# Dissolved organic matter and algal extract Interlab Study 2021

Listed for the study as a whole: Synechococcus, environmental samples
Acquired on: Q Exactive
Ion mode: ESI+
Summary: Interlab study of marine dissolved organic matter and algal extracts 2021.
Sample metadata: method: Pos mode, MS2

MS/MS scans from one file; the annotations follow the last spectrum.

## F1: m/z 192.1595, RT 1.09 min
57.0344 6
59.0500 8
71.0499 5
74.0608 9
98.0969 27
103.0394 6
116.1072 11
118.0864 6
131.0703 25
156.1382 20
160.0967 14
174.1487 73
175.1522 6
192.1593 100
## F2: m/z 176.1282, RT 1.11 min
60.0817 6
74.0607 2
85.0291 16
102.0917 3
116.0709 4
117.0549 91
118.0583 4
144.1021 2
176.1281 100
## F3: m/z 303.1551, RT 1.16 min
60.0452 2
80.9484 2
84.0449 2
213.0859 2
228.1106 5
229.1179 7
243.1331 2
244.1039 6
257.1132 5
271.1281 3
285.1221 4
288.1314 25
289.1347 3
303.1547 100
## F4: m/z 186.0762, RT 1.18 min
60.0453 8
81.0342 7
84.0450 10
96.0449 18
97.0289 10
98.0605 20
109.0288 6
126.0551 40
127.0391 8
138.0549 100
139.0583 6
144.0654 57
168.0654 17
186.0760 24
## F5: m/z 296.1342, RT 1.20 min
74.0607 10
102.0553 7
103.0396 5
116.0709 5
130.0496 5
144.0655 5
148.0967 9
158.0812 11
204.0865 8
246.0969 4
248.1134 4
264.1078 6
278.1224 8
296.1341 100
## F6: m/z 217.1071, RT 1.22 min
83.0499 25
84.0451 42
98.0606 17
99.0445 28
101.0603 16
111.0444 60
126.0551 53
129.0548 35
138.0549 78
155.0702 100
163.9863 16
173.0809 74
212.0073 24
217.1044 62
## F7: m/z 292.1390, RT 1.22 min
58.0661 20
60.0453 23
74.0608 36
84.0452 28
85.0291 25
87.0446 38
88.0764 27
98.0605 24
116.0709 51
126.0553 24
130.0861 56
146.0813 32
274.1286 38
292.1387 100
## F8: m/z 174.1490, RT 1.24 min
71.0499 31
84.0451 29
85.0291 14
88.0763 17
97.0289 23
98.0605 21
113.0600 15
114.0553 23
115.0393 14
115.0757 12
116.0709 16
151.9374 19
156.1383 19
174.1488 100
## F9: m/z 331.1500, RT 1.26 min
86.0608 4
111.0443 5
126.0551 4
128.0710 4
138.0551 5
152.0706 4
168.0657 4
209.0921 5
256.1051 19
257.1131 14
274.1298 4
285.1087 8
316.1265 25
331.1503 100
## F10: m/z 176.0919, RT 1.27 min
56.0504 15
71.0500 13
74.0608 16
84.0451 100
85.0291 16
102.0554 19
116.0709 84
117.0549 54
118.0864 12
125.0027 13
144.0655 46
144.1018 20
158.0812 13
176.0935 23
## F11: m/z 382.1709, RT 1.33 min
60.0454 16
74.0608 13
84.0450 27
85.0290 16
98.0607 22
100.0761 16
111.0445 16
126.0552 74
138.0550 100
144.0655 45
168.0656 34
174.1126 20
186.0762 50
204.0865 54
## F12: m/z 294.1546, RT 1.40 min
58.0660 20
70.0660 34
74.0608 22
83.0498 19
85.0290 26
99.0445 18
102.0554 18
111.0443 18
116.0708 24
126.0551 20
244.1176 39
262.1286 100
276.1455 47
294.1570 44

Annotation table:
F1 (192.1595): [M+H]+ of C9H21NO3. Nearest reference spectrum Triisopropanolamine, CC(O)CN(CC(C)O)CC(C)O; the fit is partial, so an isomer is as likely.
Assigned peaks: 59.0500 C3H7O+; 98.0969 C6H12N+; 116.1072 C6H14NO+; 156.1382 C9H18NO+; 174.1487 C9H20NO2+; 192.1593 precursor
F2 (176.1282): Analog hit: Carnitine | C[N+](C)(C)CC(O)CC(=O)O | [M]+ | delta +14.0157 | +CH2. 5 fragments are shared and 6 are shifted. That gives C8H18NO3+. Treat the relationship as a lead only.
Assigned peaks: 60.0817 C3H10N+; 74.0607 C3H8NO+; 85.0291 C4H5O2+; 102.0917 C5H12NO+; 116.0709 C5H10NO2+; 117.0549 C5H9O3+; 176.1281 precursor
F3 (303.1551): Likely formula C13H22N2O6 ([M+H]+, ion C13H23N2O6+). Likely class: Carboxylic acids and derivatives. Confidence 0.93.
Assigned peaks: 60.0452 C2H6NO+; 84.0449 C4H6NO+; 228.1106 C10H16N2O4+•; 257.1132 C11H17N2O5+; 285.1221 C13H19NO6+•; 288.1314 C12H20N2O6+•; 303.1547 precursor
F4 (186.0762): The ion is C8H12NO4+.
Assigned peaks: 60.0453 C2H6NO+; 81.0342 C5H5O+; 84.0450 C4H6NO+; 96.0449 C5H6NO+; 97.0289 C5H5O2+; 98.0605 C5H8NO+; 109.0288 C6H5O2+; 126.0551 C6H8NO2+; 127.0391 C6H7O3+; 138.0549 C7H8NO2+; 144.0654 C6H10NO3+; 168.0654 C8H10NO3+; 186.0760 precursor
F5 (296.1342): Likely formula C11H21NO8 ([M+H]+, ion C11H22NO8+).
Assigned peaks: 74.0607 C3H8NO+; 102.0553 C4H8NO2+; 103.0396 C4H7O3+; 116.0709 C5H10NO2+; 130.0496 C5H8NO3+; 144.0655 C6H10NO3+; 148.0967 C6H14NO3+; 158.0812 C7H12NO3+; 204.0865 C8H14NO5+; 248.1134 C10H18NO6+; 264.1078 C10H18NO7+; 296.1341 precursor
F6 (217.1071): The ion is C10H17O5+.
Candidates, with the chance of each: Lactone G (AA-DEG), O=C1CCCCC(=O)OCCOCCO1 as [M+H]+ (0.06); bis(2-hydroxyethyl) hexanedioate, O=C(CCCCC(=O)OCCO)OCCO as [M+H-H2O]+ (0.05); other (0.89)
Assigned peaks: 83.0499 C5H7O+; 99.0445 C5H7O2+; 101.0603 C5H9O2+; 111.0444 C6H7O2+; 129.0548 C6H9O3+; 155.0702 C8H11O3+; 173.0809 C8H13O4+
F7 (292.1390): The ion is C12H22NO7+.
Assigned peaks: 58.0661 C3H8N+; 60.0453 C2H6NO+; 74.0608 C3H8NO+; 84.0452 C4H6NO+; 85.0291 C4H5O2+; 87.0446 C4H7O2+; 88.0764 C4H10NO+; 98.0605 C5H8NO+; 116.0709 C5H10NO2+; 126.0553 C6H8NO2+; 130.0861 C6H12NO2+; 146.0813 C6H12NO3+; 274.1286 C12H20NO6+; 292.1387 precursor
F8 (174.1490): The ion is C9H20NO2+. Confidence 0.99.
Assigned peaks: 71.0499 C4H7O+; 84.0451 C4H6NO+; 85.0291 C4H5O2+; 88.0763 C4H10NO+; 115.0757 C6H11O2+; 116.0709 C5H10NO2+; 156.1383 C9H18NO+; 174.1488 precursor
F9 (331.1500): Likely formula C14H22N2O7 ([M+H]+, ion C14H23N2O7+).
Assigned peaks: 86.0608 C4H8NO+; 111.0443 C6H7O2+; 126.0551 C6H8NO2+; 128.0710 C6H10NO2+; 138.0551 C7H8NO2+; 152.0706 C8H10NO2+; 168.0657 C8H10NO3+; 209.0921 C10H13N2O3+; 257.1131 C11H17N2O5+; 274.1298 C12H20NO6+; 285.1087 C12H17N2O6+; 316.1265 C13H20N2O7+•; 331.1503 precursor
F10 (176.0919): Likely formula C7H13NO4 ([M+H]+, ion C7H14NO4+). Confidence 0.92.
Assigned peaks: 56.0504 C3H6N+; 71.0500 C4H7O+; 74.0608 C3H8NO+; 84.0451 C4H6NO+; 85.0291 C4H5O2+; 102.0554 C4H8NO2+; 116.0709 C5H10NO2+; 117.0549 C5H9O3+; 118.0864 C5H12NO2+; 144.0655 C6H10NO3+; 158.0812 C7H12NO3+; 176.0935 precursor
F11 (382.1709): Likely formula C15H27NO10 ([M+H]+, ion C15H28NO10+). Confidence 0.95.
Assigned peaks: 60.0454 C2H6NO+; 74.0608 C3H8NO+; 84.0450 C4H6NO+; 85.0290 C4H5O2+; 98.0607 C5H8NO+; 100.0761 C5H10NO+; 111.0445 C6H7O2+; 126.0552 C6H8NO2+; 138.0550 C7H8NO2+; 144.0655 C6H10NO3+; 168.0656 C8H10NO3+; 174.1126 C8H16NO3+; 186.0762 C8H12NO4+; 204.0865 C8H14NO5+
F12 (294.1546): Likely formula C12H23NO7 ([M+H]+, ion C12H24NO7+).
Candidates for C12H23NO7 [M+H]+, with the chance of each: COC1OC(C)C(NC(=O)C(O)CCO)C(O)C1OC (0.30); COC1OC(CO)C(O)C(O)C1CC1NCC(O)C1O (0.07); COC1OC(C)C(NC(=O)C(O)CCO)C(OC)C1O (0.04); other (0.59)
Assigned peaks: 58.0660 C3H8N+; 70.0660 C4H8N+; 74.0608 C3H8NO+; 83.0498 C5H7O+; 85.0290 C4H5O2+; 99.0445 C5H7O2+; 102.0554 C4H8NO2+; 111.0443 C6H7O2+; 116.0708 C5H10NO2+; 126.0551 C6H8NO2+; 262.1286 C11H20NO6+; 276.1455 C12H22NO6+; 294.1570 precursor
